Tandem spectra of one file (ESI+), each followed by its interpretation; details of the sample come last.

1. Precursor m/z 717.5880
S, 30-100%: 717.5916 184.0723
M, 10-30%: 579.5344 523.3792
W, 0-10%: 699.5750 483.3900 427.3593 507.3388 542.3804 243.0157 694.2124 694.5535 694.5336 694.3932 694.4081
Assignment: Lipid: SM 35:1;O2 (C40H81N2O6P, [M+H]+). Sum composition; the individual chains are not resolved. It comes off at 344 s.

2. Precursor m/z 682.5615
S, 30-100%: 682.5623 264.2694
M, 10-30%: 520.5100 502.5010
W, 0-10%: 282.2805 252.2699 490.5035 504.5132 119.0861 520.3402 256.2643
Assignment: Assigned ions: 520.5100 C34H66NO2+, 502.5010 C34H64NO+, 264.2694 C18H34N+. The ion is C40H76NO7+. Class: Sphingolipids. Estimated probability 1.00. It comes off at 369 s.

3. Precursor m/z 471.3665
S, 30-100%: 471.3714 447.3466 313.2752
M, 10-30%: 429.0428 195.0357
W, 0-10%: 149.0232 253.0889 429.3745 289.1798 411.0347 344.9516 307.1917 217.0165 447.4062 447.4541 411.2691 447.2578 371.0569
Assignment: No annotation. It comes off at 329 s.

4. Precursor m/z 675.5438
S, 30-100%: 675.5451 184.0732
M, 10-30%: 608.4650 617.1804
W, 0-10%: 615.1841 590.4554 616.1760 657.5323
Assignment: Main product ions: 590.4554 C32H65NO6P+, 184.0732 C5H15NO4P+. sphingomyelin; SM 32:1;O2; C37H75N2O6P; [M+H]+. Only the total of carbons and double bonds is known. It comes off at 310 s.

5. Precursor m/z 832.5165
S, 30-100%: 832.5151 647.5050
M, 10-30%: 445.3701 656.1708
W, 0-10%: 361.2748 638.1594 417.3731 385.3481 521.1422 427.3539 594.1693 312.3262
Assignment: Fragments are those of a phosphatidylserine. Mass fits PS 40:8, C46H74NO10P, as [M+H]+. Sum composition; the individual chains are not resolved. It comes off at 295 s.

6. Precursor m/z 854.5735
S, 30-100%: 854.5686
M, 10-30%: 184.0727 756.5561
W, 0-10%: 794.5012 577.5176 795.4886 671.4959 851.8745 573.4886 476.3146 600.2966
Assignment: Level 3: PC 42:10 | C50H80NO8P | [M+H]+. Sum composition; the individual chains are not resolved. It comes off at 342 s.

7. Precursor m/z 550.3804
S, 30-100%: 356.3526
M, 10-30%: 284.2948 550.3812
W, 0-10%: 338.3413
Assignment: No annotation. It comes off at 204 s.

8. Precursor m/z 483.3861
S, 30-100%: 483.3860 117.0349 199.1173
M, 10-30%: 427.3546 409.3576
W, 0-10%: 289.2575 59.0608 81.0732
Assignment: No confident match or formula. It comes off at 343 s.

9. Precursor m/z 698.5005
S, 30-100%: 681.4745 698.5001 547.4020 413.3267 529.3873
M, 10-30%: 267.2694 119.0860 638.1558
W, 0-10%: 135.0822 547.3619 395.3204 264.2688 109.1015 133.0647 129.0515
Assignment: Main product ions: 681.4745 C42H65O7+, 547.4020 C33H55O6+. Ion formula probably C42H68NO7+. Estimated probability 0.64. It comes off at 351 s.

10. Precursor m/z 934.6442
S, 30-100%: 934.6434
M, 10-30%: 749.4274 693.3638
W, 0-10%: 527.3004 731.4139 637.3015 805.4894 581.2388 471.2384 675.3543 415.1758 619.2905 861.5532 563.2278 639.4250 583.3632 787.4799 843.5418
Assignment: Unknown. It comes off at 320 s.

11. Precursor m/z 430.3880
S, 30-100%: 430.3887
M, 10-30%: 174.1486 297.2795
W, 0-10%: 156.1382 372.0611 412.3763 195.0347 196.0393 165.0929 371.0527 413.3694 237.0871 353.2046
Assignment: Likely formula C25H51NO4 ([M+H]+, ion C25H52NO4+). Estimated probability 0.96. It comes off at 258 s.
Possible structures for C25H51NO4 [M+H]+ (probability): CCCCCCCCCCCCCCCC(=O)OC(C)CN(CC(C)O)CC(C)O (in silico) (0.17); something else (0.83)

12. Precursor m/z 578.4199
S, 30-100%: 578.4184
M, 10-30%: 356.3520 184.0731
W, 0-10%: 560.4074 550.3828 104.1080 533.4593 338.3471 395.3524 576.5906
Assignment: Lipid: LPC 22:1 (C30H60NO7P, [M+H]+). Double-bond position and branching are not determined. It comes off at 205 s.

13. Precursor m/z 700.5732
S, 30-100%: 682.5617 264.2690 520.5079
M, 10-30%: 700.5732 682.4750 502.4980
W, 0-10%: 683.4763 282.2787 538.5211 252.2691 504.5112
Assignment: hexosylceramide; HexCer 18:1;O2/16:0; C40H77NO8; [M+H]+. Double-bond positions are not determined. It comes off at 369 s.

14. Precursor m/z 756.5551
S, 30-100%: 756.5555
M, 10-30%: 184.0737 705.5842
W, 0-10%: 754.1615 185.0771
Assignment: Likely formula C42H78NO8P ([M+H]+, ion C42H79NO8P+). Estimated probability 0.95. It comes off at 351 s.

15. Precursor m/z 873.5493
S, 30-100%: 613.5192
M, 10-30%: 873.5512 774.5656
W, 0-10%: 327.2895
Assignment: Lipid PI 37:4 (C46H81O13P, [M+H]+); chains and positions are not fixed. Estimated probability 0.99. It comes off at 333 s.

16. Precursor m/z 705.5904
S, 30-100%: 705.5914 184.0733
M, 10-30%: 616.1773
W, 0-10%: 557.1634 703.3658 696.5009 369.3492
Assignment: SM 34:0;O2, C39H81N2O6P, [M+H]+; sphingomyelin by its class-specific fragments. Only the total of carbons and double bonds is known. It comes off at 361 s.

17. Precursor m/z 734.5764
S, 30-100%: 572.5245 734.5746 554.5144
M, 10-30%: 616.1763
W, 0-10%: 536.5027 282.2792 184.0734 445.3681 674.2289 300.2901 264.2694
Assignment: Fragment formulas: 572.5245 C34H70NO5+, 554.5144 C34H68NO4+. Likely formula C40H79NO10 ([M+H]+, ion C40H80NO10+). Estimated probability 1.00. It comes off at 338 s.

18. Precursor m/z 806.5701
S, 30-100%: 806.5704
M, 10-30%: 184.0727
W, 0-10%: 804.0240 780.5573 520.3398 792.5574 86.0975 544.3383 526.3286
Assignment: phosphatidylcholine; PC 38:6; C46H80NO8P; [M+H]+. Only the total of carbons and double bonds is known. It comes off at 349 s.

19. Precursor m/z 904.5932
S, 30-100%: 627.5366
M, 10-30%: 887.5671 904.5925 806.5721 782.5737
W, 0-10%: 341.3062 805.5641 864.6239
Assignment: Level 3: PI 38:4 | C47H83O13P | [M+NH4]+. Sum composition; the individual chains are not resolved. It comes off at 354 s.

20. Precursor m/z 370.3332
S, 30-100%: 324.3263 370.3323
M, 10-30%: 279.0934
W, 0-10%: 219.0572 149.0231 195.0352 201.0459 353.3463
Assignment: The ion is C22H44NO3+. Estimated probability 0.91. It comes off at 244 s.

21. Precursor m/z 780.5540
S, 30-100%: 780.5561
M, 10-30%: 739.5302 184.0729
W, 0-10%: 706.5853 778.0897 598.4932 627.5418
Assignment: Assigned ions: 739.5302 C42H76O8P+, 184.0729 C5H15NO4P+. phosphatidylcholine; PC 36:5; C44H78NO8P; [M+H]+. Only the total of carbons and double bonds is known. It comes off at 349 s.

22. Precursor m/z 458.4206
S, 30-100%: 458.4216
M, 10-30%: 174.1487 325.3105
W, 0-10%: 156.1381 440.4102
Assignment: Likely formula C27H55NO4 ([M+H]+, ion C27H56NO4+). Class: Fatty Acyls. Estimated probability 0.94. It comes off at 311 s.
Possible structures for C27H55NO4 [M+H]+ (probability): CCCCCCCCCCCCCCCCCC(=O)OC(C)CN(CC(C)O)CC(C)O (in silico) (0.10); something else (0.90)

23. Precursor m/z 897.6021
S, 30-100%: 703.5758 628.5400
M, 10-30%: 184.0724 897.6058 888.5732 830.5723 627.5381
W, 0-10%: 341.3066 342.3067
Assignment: Not annotated. It comes off at 350 s.

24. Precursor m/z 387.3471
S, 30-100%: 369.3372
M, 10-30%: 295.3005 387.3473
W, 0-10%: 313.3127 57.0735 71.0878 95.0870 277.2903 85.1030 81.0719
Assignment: The ion is C23H47O4+. Estimated probability 1.00. It comes off at 275 s.

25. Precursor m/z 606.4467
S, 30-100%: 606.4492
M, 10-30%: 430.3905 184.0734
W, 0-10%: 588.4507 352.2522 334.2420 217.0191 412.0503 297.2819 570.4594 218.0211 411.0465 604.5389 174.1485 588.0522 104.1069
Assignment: LPC 24:1, C32H64NO7P, [M+H]+; lysophosphatidylcholine by its class-specific fragments. It comes off at 260 s.

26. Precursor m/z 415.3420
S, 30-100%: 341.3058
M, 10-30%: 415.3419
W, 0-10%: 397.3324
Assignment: Fragment formulas: 397.3324 C24H45O4+, 341.3058 C21H41O3+. Likely formula C24H46O5 ([M+H]+, ion C24H47O5+). Estimated probability 0.99. It comes off at 262 s.

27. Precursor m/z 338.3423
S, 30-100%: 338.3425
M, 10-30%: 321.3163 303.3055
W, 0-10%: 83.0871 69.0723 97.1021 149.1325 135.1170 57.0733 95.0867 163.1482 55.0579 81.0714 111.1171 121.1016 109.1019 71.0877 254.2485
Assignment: The ion is C22H44NO+. Estimated probability 1.00. It comes off at 269 s.

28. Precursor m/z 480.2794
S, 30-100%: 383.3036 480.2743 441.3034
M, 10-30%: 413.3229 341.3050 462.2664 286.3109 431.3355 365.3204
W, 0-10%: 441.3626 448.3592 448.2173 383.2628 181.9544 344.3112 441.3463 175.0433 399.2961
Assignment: Unassigned. It comes off at 219 s.

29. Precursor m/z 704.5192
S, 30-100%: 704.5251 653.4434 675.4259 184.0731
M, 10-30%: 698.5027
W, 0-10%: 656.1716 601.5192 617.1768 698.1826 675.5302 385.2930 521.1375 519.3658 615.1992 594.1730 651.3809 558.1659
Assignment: Lipid: PC 30:1 (C38H74NO8P, [M+H]+). Sum composition; the individual chains are not resolved. It comes off at 324 s.

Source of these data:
Organism or sample type: Mus musculus
Treatment: control diet (maternal)
Material: plasma
Method: QTOF positive mode
Time: 10.4 months of age
Dataset: Metabolomics Workbench ST000779 - GNPS - Lipidomics pilot project for mice exposure to bisphenol A and high fat diets
